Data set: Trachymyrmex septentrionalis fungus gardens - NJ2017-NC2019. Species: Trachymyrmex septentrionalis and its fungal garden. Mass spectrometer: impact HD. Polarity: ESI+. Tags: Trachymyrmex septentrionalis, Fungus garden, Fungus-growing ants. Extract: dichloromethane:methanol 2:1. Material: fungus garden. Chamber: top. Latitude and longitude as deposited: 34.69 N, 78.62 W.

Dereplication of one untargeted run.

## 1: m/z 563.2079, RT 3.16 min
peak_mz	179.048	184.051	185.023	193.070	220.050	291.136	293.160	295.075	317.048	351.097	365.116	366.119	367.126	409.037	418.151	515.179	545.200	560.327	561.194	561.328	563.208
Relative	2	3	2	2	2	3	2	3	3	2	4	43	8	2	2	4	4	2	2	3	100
C23H26F3N10O4+ fits the precursor and fragments; [M+H]+ of C23H25F3N10O4. Structure not assigned.
Assigned peaks: 351.097 C12H12FN8O4+ | 409.037 C12H4F3N10O4+ | 563.208 C23H26F3N10O4+ (precursor)

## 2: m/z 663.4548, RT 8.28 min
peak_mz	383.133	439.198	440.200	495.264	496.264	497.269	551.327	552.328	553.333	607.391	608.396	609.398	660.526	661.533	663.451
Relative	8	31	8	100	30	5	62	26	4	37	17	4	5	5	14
Putatively Tris(2,4-di-tert-butylphenyl)phosphate (C42H63O4P, [M+H]+): CC(C)(C)c1ccc(OP(=O)(Oc2ccc(C(C)(C)C)cc2C(C)(C)C)Oc2ccc(C(C)(C)C)cc2C(C)(C)C)c(C(C)(C)C)c1. Belongs to Organic phosphoric acids and derivatives.
Assigned peaks: 551.327 C34H48O4P+ | 607.391 C38H56O4P+ (C4H8 lost) | 663.451 C42H64O4P+ (precursor)

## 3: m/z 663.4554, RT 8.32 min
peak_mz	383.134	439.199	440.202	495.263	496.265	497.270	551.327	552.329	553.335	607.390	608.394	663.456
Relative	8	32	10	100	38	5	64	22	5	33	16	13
Putatively Tris(2,4-di-tert-butylphenyl)phosphate (C42H63O4P, [M+H]+): CC(C)(C)c1ccc(OP(=O)(Oc2ccc(C(C)(C)C)cc2C(C)(C)C)Oc2ccc(C(C)(C)C)cc2C(C)(C)C)c(C(C)(C)C)c1. Belongs to Organic acids and derivatives > Organic phosphoric acids and derivatives.
Assigned peaks: 551.327 C34H48O4P+ | 607.390 C38H56O4P+ (C4H8 lost) | 663.456 C42H64O4P+ (precursor)

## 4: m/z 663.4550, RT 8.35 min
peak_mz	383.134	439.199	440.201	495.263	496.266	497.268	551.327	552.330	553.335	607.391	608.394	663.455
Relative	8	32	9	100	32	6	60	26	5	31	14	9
Level 2: Tris(2,4-di-tert-butylphenyl)phosphate | C42H63O4P | [M+H]+ | CC(C)(C)c1ccc(OP(=O)(Oc2ccc(C(C)(C)C)cc2C(C)(C)C)Oc2ccc(C(C)(C)C)cc2C(C)(C)C)c(C(C)(C)C)c1. (Organic acids and derivatives > Organic phosphoric acids and derivatives).
Assigned peaks: 551.327 C34H48O4P+ | 607.391 C38H56O4P+ (C4H8 lost) | 663.455 C42H64O4P+ (precursor)
